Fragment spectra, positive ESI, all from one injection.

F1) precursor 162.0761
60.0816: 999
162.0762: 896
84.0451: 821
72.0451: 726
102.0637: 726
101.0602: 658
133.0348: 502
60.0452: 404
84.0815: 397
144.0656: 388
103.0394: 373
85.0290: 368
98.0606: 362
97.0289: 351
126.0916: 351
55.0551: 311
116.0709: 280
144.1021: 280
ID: The ion is C6H12NO4+. (p = 1.00). Observed at 0.3 min.
Possible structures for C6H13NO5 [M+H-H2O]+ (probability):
- Glucosamine, NC1C(O)OC(CO)C(O)C1O 0.11
- 2-amino-6-(hydroxymethyl)oxane-3,4,5-triol, NC1OC(CO)C(O)C(O)C1O 0.09
- 3-amino-3-deoxy-glucopyranose, NC1C(O)C(O)OC(CO)C1O 0.04
- not listed 0.76
Peak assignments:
- 55.0551 C4H7+
- 60.0452 C2H6NO+
- 60.0816 C3H10N+
- 72.0451 C3H6NO+ (loss of C3H6O3)
- 84.0451 C4H6NO+ (loss of C2H6O3)
- 84.0815 C5H10N+ (loss of CH2O4)
- 85.0290 C4H5O2+ (loss of C2H7NO2)
- 97.0289 C5H5O2+ (loss of CH7NO2)
- 98.0606 C5H8NO+ (loss of CH2O2 + H2O)
- 101.0602 C5H9O2+ (loss of CH3NO2)
- 103.0394 C4H7O3+ (loss of C2H5NO)
- 116.0709 C5H10NO2+ (loss of CH2O2)
- 144.0656 C6H10NO3+ (loss of H2O)
- 162.0762 C6H12NO4+ precursor

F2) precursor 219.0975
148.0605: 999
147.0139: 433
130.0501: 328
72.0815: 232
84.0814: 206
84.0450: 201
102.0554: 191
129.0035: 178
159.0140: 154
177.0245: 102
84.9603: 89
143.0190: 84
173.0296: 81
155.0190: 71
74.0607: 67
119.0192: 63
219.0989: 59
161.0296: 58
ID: Likely formula C8H14N2O5 ([M+H]+, ion C8H15N2O5+). Likely class: Carboxylic acids and derivatives. (p = 1.00). Observed at 0.3 min.
Possible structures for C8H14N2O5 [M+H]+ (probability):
- Alanine glutamate, CC(N)C(=O)NC(CCC(=O)O)C(=O)O 0.47
- not listed 0.53
Peak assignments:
- 72.0815 C4H10N+
- 74.0607 C3H8NO+
- 84.0450 C4H6NO+
- 84.0814 C5H10N+
- 102.0554 C4H8NO2+
- 130.0501 C5H8NO3+ (loss of C3H7NO2)
- 148.0605 C5H10NO4+ (loss of C3H5NO)
- 219.0989 C8H15N2O5+ precursor

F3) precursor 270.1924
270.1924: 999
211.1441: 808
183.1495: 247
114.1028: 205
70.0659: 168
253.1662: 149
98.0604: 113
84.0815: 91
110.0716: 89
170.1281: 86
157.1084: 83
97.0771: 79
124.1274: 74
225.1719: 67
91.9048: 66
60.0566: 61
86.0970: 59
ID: The ion is C12H24N5O2+. Likely class: Carboxylic acids and derivatives. (p = 1.00). Observed at 0.6 min.
Peak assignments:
- 70.0659 C4H8N+
- 84.0815 C5H10N+
- 86.0970 C5H12N+
- 97.0771 C5H9N2+
- 98.0604 C5H8NO+
- 110.0716 C5H8N3+
- 114.1028 C5H12N3+
- 157.1084 C6H13N4O+
- 183.1495 C10H19N2O+ (loss of C2H5N3O)
- 211.1441 C11H19N2O2+ (loss of CH5N3)
- 225.1719 C11H21N4O+ (loss of CH3NO)
- 253.1662 C12H21N4O2+ (loss of NH3)
- 270.1924 C12H24N5O2+ precursor

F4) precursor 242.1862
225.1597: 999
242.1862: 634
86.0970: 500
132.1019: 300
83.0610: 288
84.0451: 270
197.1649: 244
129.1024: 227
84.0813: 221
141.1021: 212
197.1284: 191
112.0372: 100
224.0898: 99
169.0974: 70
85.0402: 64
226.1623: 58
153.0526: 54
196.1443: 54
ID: Best ion formula, uncertain: C12H24N3O2+. (p = 0.69). Observed at 0.6 min.
Possible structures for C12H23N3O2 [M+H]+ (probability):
- 3-(4-aminobutyl)-6-(2-methylpropyl)piperazine-2,5-dione, CC(C)CC1NC(=O)C(CCCCN)NC1=O 0.28
- 3-(4-aminobutyl)-6-[(2S)-butan-2-yl]piperazine-2,5-dione, CCC(C)C1NC(=O)C(CCCCN)NC1=O (in silico) 0.04
- not listed 0.68
Peak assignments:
- 83.0610 C4H7N2+
- 84.0451 C4H6NO+
- 84.0813 C5H10N+
- 85.0402 C3H5N2O+
- 86.0970 C5H12N+
- 129.1024 C6H13N2O+
- 132.1019 C6H14NO2+
- 141.1021 C7H13N2O+
- 169.0974 C8H13N2O2+ (loss of C4H11N)
- 196.1443 C10H18N3O+ (loss of C2H6O)
- 197.1284 C10H17N2O2+ (loss of C2H7N)
- 197.1649 C11H21N2O+ (loss of CH3NO)
- 225.1597 C12H21N2O2+ (loss of NH3)
- 242.1862 C12H24N3O2+ precursor

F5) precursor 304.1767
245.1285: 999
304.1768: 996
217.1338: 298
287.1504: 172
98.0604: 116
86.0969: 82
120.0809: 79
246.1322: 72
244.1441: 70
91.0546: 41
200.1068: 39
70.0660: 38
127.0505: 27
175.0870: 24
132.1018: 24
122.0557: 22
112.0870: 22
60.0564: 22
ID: The ion is C15H22N5O2+. Likely class: Carboxylic acids and derivatives. (p = 1.00). Observed at 0.7 min.
Peak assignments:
- 86.0969 C5H12N+
- 91.0546 C7H7+
- 98.0604 C5H8NO+
- 120.0809 C8H10N+
- 217.1338 C13H17N2O+ (loss of C2H5N3O)
- 244.1441 C14H18N3O+ (loss of CH4N2O)
- 245.1285 C14H17N2O2+ (loss of CH5N3)
- 287.1504 C15H19N4O2+ (loss of NH3)
- 304.1768 C15H22N5O2+ precursor

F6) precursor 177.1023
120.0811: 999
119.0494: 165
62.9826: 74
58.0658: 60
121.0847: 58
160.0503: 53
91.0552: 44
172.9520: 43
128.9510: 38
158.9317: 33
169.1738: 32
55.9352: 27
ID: The ion is C10H13N2O+. Possibly formed in the source. (p = 1.00). Observed at 0.8 min.
Peak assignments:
- 58.0658 C3H8N+
- 91.0552 C7H7+ (loss of C3H6N2O)
- 119.0494 C8H7O+ (loss of C2H6N2)
- 120.0811 C8H10N+ (loss of C2H3NO)

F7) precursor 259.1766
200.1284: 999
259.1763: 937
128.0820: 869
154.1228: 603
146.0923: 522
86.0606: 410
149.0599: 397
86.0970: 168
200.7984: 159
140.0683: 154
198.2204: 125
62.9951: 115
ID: Likely formula C11H22N4O3 ([M+H]+, ion C11H23N4O3+). Likely class: Carboxylic acids and derivatives. (p = 0.96). Observed at 1.6 min.
Peak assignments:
- 86.0606 C4H8NO+
- 86.0970 C5H12N+
- 128.0820 C5H10N3O+
- 146.0923 C5H12N3O2+
- 154.1228 C9H16NO+
- 200.1284 C10H18NO3+ (loss of CH5N3)
- 259.1763 C11H23N4O3+ precursor

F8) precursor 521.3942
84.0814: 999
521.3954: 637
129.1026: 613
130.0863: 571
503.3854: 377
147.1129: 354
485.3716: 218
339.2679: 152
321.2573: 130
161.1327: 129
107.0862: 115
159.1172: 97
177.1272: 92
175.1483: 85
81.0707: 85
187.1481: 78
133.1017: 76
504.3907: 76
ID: Likely formula C30H52N2O5 ([M+H]+, ion C30H53N2O5+). Likely class: Steroids and steroid derivatives. (p = 0.97). Observed at 4.0 min.
Peak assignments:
- 81.0707 C6H9+
- 84.0814 C5H10N+
- 107.0862 C8H11+
- 129.1026 C6H13N2O+
- 130.0863 C6H12NO2+
- 133.1017 C10H13+
- 147.1129 C6H15N2O2+
- 159.1172 C12H15+
- 161.1327 C12H17+
- 175.1483 C13H19+
- 177.1272 C12H17O+
- 187.1481 C14H19+
- 503.3854 C30H51N2O4+ (loss of H2O)
- 521.3954 C30H53N2O5+ precursor

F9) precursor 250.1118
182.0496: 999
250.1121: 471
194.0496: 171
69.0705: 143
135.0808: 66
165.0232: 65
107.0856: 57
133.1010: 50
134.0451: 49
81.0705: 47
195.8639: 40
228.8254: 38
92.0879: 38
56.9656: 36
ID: The ion is C11H16N5S+. (p = 1.00). Observed at 4.2 min.
Peak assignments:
- 69.0705 C5H9+
- 81.0705 C6H9+
- 107.0856 C8H11+
- 165.0232 C6H5N4S+ (loss of C5H11N)
- 182.0496 C6H8N5S+ (loss of C5H8)
- 194.0496 C7H8N5S+ (loss of C4H8)
- 250.1121 C11H16N5S+ precursor

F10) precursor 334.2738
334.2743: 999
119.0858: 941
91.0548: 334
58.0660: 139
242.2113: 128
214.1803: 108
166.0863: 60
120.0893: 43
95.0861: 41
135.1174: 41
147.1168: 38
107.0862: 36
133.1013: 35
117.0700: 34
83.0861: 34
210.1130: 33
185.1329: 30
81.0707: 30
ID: The ion is C21H36NO2+. (p = 1.00). Observed at 4.4 min.
Peak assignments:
- 58.0660 C3H8N+
- 91.0548 C7H7+
- 95.0861 C7H11+
- 119.0858 C9H11+
- 135.1174 C10H15+
- 147.1168 C11H15+
- 166.0863 C9H12NO2+
- 214.1803 C12H24NO2+
- 242.2113 C14H28NO2+ (loss of C7H8)
- 334.2743 C21H36NO2+ precursor

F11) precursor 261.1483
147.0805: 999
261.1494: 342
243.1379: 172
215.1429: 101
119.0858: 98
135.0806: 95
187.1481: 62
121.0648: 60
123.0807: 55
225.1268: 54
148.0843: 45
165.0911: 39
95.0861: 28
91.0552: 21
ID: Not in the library, but it fragments like 5-Methylmellein (Cc1ccc(O)c2c1CC(C)OC2=O) offset by +68.0626 = +C5H8. 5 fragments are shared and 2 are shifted. Ion C16H21O3+, neutral C16H20O3. The scaffold is a hypothesis. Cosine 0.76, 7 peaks. Observed at 4.6 min.
Peak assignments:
- 91.0552 C7H7+
- 119.0858 C9H11+
- 123.0807 C8H11O+
- 147.0805 C10H11O+
- 165.0911 C10H13O2+ (loss of C6H8O)
- 187.1481 C14H19+ (loss of C2H2O3)
- 215.1429 C15H19O+ (loss of CH2O2)
- 243.1379 C16H19O2+ (loss of H2O)
- 261.1494 C16H21O3+ precursor

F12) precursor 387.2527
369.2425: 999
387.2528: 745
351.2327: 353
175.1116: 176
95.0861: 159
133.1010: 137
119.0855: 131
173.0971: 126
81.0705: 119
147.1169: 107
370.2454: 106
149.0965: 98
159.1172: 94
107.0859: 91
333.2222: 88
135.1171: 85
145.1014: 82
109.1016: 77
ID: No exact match. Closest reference: 3,8,12,16-tetramethyl-7,18-dioxatricyclo[13.3.0.06,8]octadeca-2,11,15-trien-17-one, CC1=CCCC2(C)OC2CCC(C)=CC2OC(=O)C(C)=C2CC1 ([M+H]+ 317.2111), shifted by +70.0419 (+C4H6O). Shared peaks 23, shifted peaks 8. So [M+H]+ of C24H34O4. Treat the relationship as a lead only. Observed at 4.8 min.
Peak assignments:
- 81.0705 C6H9+
- 95.0861 C7H11+
- 107.0859 C8H11+
- 109.1016 C8H13+
- 119.0855 C9H11+
- 133.1010 C10H13+
- 135.1171 C10H15+
- 145.1014 C11H13+
- 147.1169 C11H15+
- 149.0965 C10H13O+
- 159.1172 C12H15+
- 173.0971 C12H13O+
- 175.1116 C12H15O+
- 333.2222 C24H29O+ (loss of 3 H2O)
- 351.2327 C24H31O2+ (loss of 2 H2O)
- 369.2425 C24H33O3+ (loss of H2O)
- 387.2528 C24H35O4+ precursor

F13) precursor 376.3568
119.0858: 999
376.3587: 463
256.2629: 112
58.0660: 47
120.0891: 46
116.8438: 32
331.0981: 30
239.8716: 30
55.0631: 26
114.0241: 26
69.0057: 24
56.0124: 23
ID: The ion is C25H46NO+. Likely class: Benzene and substituted derivatives. (p = 0.99). Observed at 5.6 min.
Possible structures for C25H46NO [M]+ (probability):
- CCc1ccc(C[N+](C)(C)CCCCCCCCCCCCCCO)cc1 (in silico) 0.12
- not listed 0.88
Peak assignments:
- 58.0660 C3H8N+
- 119.0858 C9H11+
- 376.3587 C25H46NO+ precursor

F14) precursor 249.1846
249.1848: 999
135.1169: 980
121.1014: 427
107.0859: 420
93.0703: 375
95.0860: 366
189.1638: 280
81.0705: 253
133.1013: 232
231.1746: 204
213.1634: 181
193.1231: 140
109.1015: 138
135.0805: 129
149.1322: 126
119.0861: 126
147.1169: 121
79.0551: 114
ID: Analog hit: FA 18:3;O | [M+H-H2O]+ | delta -28.0313 | -C2H4. 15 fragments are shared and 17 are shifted. That gives C16H25O2+. The link is tentative. Observed at 6.7 min.
Peak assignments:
- 79.0551 C6H7+
- 81.0705 C6H9+
- 93.0703 C7H9+
- 95.0860 C7H11+
- 107.0859 C8H11+
- 109.1015 C8H13+
- 119.0861 C9H11+
- 121.1014 C9H13+
- 133.1013 C10H13+
- 135.0805 C9H11O+
- 135.1169 C10H15+
- 147.1169 C11H15+
- 149.1322 C11H17+
- 189.1638 C14H21+ (loss of C2H4O2)
- 193.1231 C12H17O2+ (loss of C4H8)
- 213.1634 C16H21+ (loss of 2 H2O)
- 231.1746 C16H23O+ (loss of H2O)
- 249.1848 C16H25O2+ precursor

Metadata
Species: Rattus norvegicus
MS platform: Q Exactive
Study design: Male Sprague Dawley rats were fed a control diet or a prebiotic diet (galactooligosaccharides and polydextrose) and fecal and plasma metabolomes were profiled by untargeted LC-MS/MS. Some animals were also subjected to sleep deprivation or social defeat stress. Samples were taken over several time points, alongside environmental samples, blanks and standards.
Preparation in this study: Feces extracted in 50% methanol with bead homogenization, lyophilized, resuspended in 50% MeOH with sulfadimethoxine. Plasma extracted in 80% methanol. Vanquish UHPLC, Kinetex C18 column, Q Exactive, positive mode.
Sample: treatment: control diet; extract: methanol-water methanol-water (1:1); sleep: sleep deprivation; time: time point 3; strain: Sprague Dawley; material: feces; method: C18 reverse phase, positive mode, Q Exactive; latitude and longitude as deposited: 42.06 N, 87.67 W
Dataset: ONR Primary - Stool and Plasma
